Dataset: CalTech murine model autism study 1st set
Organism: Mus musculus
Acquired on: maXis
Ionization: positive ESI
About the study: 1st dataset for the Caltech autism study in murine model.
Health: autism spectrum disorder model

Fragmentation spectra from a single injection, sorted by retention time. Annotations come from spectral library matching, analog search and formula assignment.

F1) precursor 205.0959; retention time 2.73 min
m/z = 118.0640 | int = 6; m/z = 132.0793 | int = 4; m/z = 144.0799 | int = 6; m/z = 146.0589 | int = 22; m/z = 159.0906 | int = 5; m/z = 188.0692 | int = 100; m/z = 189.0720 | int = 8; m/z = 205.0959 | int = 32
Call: Level 2: Tryptophan | C11H12N2O2 | [M+H]+ | NC(Cc1c[nH]c2ccccc12)C(=O)O Could also be O=C(O)CNCc1c[nH]c2ccccc12.

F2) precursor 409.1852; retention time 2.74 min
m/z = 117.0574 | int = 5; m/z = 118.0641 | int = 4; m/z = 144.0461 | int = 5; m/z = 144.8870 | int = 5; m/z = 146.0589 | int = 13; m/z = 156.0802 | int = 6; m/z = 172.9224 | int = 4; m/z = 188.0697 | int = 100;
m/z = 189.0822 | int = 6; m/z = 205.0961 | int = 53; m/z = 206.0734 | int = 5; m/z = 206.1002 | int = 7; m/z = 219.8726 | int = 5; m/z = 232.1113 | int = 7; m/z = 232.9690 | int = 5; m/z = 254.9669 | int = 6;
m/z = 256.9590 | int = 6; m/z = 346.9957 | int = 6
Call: Peaks explained: 232.1113 C17H14N+, 205.0961 C11H13N2O2+, 188.0697 C11H10NO2+, 146.0589 C9H8NO+. The ion is C22H25N4O4+.

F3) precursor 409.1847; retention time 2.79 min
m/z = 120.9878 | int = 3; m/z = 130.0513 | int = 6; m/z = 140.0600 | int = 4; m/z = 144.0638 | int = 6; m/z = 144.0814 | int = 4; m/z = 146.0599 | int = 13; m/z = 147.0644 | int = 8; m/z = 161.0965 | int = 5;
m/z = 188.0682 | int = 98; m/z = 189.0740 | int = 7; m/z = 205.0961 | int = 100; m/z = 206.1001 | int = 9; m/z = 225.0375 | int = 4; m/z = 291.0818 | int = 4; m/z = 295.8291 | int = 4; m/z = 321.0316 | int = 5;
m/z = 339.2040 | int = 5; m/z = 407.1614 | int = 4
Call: The ion is C22H25N4O4+.

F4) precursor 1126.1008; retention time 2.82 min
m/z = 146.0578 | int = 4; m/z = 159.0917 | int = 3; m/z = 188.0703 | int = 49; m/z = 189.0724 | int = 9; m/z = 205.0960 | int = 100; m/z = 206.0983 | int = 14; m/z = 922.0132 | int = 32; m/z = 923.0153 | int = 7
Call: No confident match or formula.

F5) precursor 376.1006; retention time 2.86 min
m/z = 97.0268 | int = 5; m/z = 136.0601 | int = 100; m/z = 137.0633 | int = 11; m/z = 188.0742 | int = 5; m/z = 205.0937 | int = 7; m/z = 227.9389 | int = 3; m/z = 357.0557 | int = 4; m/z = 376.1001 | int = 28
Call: Ion C12H19N5O7P+, likely [M+H]+ of C12H18N5O7P; structure open.
Ranked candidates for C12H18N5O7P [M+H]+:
- CCOP(=O)(O)OCC1OC(n2cnc3c(N)ncnc32)C(O)C1O (0.26)
- none of these (0.74)

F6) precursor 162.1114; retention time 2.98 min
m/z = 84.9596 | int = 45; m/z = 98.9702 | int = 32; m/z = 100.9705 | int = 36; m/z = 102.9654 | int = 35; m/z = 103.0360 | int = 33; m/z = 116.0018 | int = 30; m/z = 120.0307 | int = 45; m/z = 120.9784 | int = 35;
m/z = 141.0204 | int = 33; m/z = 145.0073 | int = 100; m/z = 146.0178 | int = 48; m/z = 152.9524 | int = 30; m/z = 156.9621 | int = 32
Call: Unknown.

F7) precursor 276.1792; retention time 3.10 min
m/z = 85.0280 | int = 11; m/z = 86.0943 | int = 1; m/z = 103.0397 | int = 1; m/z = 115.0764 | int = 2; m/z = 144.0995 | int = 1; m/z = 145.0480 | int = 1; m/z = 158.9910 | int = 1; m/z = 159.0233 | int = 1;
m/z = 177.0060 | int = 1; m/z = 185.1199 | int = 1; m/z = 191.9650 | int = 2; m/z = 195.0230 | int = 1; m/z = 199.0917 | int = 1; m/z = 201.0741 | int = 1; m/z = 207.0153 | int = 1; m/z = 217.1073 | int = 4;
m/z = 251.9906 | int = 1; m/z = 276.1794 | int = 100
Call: Lipid: CAR 6:0;O (C13H25NO5, [M+H]+).

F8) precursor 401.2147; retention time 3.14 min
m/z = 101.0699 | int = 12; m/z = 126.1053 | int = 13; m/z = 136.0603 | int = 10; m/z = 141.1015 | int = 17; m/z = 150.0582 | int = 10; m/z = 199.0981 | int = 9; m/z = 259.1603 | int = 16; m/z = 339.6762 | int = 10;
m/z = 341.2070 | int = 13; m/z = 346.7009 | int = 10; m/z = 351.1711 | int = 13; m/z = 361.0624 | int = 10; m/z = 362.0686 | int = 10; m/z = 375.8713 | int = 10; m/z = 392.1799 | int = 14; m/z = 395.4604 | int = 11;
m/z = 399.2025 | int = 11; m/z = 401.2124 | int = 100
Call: Unknown.

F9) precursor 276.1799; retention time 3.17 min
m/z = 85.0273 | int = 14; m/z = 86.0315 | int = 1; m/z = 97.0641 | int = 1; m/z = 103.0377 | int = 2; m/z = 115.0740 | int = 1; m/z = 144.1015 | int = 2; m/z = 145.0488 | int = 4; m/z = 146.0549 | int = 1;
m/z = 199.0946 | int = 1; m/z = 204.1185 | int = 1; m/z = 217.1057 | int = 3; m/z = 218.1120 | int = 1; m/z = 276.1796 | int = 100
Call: Lipid: CAR 6:0;O (C13H25NO5, [M+H]+).

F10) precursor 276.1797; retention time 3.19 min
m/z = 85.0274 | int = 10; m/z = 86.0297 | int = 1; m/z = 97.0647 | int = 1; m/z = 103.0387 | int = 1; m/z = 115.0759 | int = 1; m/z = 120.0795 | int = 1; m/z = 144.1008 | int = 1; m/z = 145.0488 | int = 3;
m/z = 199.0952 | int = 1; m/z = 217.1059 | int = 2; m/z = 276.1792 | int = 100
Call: Peaks explained: 217.1059 C10H17O5+, 145.0488 C6H9O4+, 85.0274 C4H5O2+. acylcarnitine; CAR 6:0;O; C13H25NO5; [M+H]+.

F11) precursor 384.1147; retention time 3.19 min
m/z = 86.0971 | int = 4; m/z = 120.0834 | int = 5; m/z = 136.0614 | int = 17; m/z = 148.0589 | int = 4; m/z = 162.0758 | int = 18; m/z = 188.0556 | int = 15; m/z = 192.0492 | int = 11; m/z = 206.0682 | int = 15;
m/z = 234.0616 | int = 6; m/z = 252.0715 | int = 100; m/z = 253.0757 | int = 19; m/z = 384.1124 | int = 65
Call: Level 3: C14H17N5O8 | [M+H]+ | S-N6-succinyladenosine or isomer | O=C(O)CC(Nc1ncnc2c1ncn2C1OC(CO)C(O)C1O)C(=O)O

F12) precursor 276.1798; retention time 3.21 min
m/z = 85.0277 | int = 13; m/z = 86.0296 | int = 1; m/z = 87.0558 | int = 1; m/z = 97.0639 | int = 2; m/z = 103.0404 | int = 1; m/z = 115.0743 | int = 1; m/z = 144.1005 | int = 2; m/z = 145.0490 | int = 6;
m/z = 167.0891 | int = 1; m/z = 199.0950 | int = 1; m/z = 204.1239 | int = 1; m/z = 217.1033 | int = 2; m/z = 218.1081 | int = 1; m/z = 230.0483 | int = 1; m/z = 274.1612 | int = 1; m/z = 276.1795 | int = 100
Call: CAR 6:0;O, C13H25NO5, [M+H]+; acylcarnitine by its class-specific fragments.

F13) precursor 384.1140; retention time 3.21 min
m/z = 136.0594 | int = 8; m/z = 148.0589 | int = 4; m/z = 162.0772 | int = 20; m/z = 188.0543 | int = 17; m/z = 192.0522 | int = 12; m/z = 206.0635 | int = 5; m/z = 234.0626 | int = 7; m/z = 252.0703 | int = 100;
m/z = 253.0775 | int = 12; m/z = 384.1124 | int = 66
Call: Main product ions: 206.0635 C7H12NO6+, 162.0772 C7H8N5+, 148.0589 C5H10NO4+. C14H17N5O8, seen as [M+H]+. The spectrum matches S-N6-succinyladenosine, O=C(O)CC(Nc1ncnc2c1ncn2C1OC(CO)C(O)C1O)C(=O)O (MSI level 2). A positional isomer or stereoisomer could give the same spectrum.

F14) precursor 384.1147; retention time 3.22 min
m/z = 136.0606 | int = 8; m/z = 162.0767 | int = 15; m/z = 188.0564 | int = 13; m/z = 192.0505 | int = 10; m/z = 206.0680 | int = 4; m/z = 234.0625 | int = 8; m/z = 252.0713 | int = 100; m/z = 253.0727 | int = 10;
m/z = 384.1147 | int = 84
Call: Peaks explained: 206.0680 C13H8N3+, 162.0767 C7H8N5+. [M+H]+, C14H17N5O8, O=C(O)CC(Nc1ncnc2c1ncn2C1OC(CO)C(O)C1O)C(=O)O, S-N6-succinyladenosine [level 2]

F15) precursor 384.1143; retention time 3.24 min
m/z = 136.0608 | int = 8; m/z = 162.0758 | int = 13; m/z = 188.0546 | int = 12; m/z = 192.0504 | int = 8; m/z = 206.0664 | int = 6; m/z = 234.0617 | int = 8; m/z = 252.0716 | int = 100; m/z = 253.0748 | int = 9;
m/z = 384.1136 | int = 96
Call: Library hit: S-N6-succinyladenosine; C14H17N5O8; [M+H]+; c1nc(NC(CC(=O)O)C(=O)O)c2ncn(C3OC(CO)C(O)C3O)c2n1. A positional isomer or stereoisomer could give the same spectrum.

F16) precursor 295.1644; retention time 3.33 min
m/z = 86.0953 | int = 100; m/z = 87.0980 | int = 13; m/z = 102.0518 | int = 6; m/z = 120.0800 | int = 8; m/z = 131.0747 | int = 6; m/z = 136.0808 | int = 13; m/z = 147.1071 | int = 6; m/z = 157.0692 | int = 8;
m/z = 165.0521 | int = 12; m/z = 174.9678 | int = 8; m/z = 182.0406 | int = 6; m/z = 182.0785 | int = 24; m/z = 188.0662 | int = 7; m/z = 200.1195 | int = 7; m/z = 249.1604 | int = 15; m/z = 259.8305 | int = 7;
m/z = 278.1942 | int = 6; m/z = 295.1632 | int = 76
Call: Main product ions: 182.0785 C9H12NO3+, 165.0521 C9H9O3+, 120.0800 C8H10N+, 86.0953 C5H12N+. Ion C15H23N2O4+, likely [M+H]+ of C15H22N2O4; structure open.
Ranked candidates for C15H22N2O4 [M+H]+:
- H-Leu-Tyr-OH, CC(C)CC(N)C(=O)NC(Cc1ccc(O)cc1)C(=O)O (0.19)
- Ile-Tyr, CCC(C)C(N)C(=O)NC(Cc1ccc(O)cc1)C(=O)O (0.07)
- none of these (0.74)

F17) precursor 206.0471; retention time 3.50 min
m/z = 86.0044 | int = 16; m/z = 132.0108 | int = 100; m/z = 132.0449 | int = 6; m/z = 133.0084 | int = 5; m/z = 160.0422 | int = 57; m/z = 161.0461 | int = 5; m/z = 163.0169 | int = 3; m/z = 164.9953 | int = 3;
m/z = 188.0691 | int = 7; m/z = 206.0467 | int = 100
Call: Main product ions: 160.0422 C6H10NO2S+, 132.0108 C4H6NO2S+. Ion C7H12NO4S+, likely [M+H]+ of C7H11NO4S; structure open.
Ranked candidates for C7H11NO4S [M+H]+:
- 2-ethoxycarbonyl-1,3-thiazolidine-4-carboxylic acid, CCOC(=O)C1NC(C(=O)O)CS1 (0.18)
- CC(C(=O)O)C1NC(C(=O)O)CS1 (in silico) (0.09)
- none of these (0.73)

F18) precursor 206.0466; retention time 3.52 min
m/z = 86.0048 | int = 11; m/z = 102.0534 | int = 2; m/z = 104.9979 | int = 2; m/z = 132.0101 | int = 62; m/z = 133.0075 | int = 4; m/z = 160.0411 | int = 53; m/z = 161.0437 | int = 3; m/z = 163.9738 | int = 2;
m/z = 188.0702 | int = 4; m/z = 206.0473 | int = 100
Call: Fragments: 160.0411 C6H10NO2S+, 132.0101 C4H6NO2S+, 86.0048 C3H4NS+. Ion C7H12NO4S+, likely [M+H]+ of C7H11NO4S; structure open. Likely class: Carboxylic acids and derivatives.
Ranked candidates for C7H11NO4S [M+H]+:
- 2-ethoxycarbonyl-1,3-thiazolidine-4-carboxylic acid, CCOC(=O)C1NC(C(=O)O)CS1 (0.18)
- CC(C(=O)O)C1NC(C(=O)O)CS1 (in silico) (0.09)
- none of these (0.73)

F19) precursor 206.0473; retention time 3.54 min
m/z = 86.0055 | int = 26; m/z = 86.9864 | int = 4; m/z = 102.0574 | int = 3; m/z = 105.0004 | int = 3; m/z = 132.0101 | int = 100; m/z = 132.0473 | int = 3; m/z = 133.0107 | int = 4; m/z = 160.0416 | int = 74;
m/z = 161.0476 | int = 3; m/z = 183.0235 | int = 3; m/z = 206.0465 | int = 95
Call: Ion C7H12NO4S+, likely [M+H]+ of C7H11NO4S; structure open.
Ranked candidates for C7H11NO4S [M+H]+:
- 2-ethoxycarbonyl-1,3-thiazolidine-4-carboxylic acid, CCOC(=O)C1NC(C(=O)O)CS1 (0.18)
- CC(C(=O)O)C1NC(C(=O)O)CS1 (in silico) (0.09)
- none of these (0.73)

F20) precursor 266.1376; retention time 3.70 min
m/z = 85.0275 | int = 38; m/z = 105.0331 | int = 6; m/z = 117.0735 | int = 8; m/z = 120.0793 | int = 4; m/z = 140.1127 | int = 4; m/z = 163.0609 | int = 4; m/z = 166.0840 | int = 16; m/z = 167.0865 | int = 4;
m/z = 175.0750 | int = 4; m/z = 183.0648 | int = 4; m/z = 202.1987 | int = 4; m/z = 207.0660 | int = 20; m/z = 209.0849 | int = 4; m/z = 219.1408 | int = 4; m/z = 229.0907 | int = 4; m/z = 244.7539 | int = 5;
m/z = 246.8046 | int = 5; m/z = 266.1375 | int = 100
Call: Peaks explained: 183.0648 C9H11O4+, 175.0750 C11H11O2+, 166.0840 C9H12NO2+, 120.0793 C8H10N+, 105.0331 C7H5O+, 85.0275 C4H5O2+. The ion is C14H20NO4+.

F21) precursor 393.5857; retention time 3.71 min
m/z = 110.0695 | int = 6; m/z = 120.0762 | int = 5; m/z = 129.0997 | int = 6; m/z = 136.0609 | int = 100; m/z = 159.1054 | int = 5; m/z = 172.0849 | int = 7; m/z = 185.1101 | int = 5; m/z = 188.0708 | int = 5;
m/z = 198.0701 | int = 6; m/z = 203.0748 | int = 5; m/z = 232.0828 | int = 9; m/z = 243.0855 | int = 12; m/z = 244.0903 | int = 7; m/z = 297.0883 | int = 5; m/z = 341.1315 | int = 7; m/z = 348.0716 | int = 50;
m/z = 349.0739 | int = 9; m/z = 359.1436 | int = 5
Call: No confident match or formula.

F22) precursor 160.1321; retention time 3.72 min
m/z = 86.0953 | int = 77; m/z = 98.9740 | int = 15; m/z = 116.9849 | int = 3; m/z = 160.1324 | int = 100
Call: The ion is C8H18NO2+.

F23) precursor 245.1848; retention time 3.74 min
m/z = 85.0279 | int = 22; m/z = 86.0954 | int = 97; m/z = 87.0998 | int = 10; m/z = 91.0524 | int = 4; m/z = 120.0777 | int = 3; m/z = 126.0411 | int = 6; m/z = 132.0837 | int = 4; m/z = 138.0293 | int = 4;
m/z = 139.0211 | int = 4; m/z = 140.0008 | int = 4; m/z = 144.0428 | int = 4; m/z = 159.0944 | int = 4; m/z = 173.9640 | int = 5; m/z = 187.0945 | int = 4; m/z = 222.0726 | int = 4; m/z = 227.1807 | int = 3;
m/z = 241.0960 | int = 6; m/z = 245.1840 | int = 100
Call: Assigned ions: 86.0954 C5H12N+, 85.0279 C4H5O2+. Ion C12H25N2O3+, likely [M+H]+ of C12H24N2O3; structure open. Likely class: Carboxylic acids and derivatives.
Ranked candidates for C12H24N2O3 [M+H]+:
- Leucylleucine, CC(C)CC(N)C(=O)NC(CC(C)C)C(=O)O (0.10)
- H-Leu-Ile-OH, CCC(C)C(NC(=O)C(N)CC(C)C)C(=O)O (0.04)
- none of these (0.86)

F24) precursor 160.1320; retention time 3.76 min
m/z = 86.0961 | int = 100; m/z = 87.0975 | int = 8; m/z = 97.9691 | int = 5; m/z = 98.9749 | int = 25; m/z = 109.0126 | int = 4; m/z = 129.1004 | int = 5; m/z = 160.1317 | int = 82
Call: The ion is C8H18NO2+.

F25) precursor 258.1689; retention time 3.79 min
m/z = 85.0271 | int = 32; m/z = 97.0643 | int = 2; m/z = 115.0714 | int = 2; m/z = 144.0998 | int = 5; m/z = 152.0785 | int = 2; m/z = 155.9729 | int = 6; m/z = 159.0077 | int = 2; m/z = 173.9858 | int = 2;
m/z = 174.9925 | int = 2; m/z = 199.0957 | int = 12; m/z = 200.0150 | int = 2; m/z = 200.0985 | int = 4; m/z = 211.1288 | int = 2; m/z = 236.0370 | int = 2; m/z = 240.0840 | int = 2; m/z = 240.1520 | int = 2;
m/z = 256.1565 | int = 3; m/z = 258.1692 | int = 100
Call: Fragment formulas: 199.0957 C10H15O4+, 144.0998 C7H14NO2+, 97.0643 C6H9O+, 85.0271 C4H5O2+. Fragments are those of a acylcarnitine. Mass fits CAR 6:1, C13H23NO4, as [M+H]+.

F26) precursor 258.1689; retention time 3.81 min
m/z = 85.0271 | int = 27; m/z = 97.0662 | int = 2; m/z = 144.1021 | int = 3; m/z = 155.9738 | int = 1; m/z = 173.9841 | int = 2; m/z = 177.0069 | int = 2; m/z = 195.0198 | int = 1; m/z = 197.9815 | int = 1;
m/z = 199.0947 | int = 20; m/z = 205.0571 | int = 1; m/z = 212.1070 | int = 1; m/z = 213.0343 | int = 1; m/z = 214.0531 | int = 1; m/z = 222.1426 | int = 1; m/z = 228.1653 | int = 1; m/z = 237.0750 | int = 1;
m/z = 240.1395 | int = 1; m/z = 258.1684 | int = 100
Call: CAR 6:1, C13H23NO4, [M+H]+; acylcarnitine by its class-specific fragments.

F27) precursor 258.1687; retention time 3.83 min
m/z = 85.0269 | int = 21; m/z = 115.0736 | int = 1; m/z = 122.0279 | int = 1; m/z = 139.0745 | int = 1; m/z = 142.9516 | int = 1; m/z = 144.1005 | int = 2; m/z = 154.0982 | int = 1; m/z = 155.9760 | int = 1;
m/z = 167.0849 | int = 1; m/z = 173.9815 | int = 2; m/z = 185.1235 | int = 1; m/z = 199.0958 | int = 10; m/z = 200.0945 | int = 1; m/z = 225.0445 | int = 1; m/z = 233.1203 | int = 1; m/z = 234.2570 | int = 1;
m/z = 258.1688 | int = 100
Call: Main product ions: 199.0958 C10H15O4+, 144.1005 C7H14NO2+, 115.0736 C6H11O2+, 85.0269 C4H5O2+. Level 3: CAR 6:1 | C13H23NO4 | [M+H]+.

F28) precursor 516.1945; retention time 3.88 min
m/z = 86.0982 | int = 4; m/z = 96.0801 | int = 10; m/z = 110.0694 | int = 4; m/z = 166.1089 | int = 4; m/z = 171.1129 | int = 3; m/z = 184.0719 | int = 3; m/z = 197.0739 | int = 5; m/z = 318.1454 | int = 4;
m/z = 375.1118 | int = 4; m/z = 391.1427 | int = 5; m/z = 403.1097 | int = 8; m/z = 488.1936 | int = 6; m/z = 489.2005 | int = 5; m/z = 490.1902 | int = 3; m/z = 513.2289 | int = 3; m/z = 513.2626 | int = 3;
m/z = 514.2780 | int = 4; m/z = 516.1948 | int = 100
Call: No confident match or formula.

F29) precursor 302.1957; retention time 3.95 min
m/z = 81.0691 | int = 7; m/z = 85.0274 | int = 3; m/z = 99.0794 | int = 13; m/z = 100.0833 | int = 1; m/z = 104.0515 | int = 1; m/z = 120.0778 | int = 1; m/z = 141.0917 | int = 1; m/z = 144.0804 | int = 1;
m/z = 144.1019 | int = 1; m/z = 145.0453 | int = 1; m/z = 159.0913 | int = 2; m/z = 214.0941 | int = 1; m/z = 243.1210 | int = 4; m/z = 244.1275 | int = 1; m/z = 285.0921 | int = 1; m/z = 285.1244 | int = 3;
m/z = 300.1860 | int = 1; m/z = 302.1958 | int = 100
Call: Fragments: 243.1210 C12H19O5+, 99.0794 C6H11O+, 85.0274 C4H5O2+, 81.0691 C6H9+. The ion is C15H28NO5+.
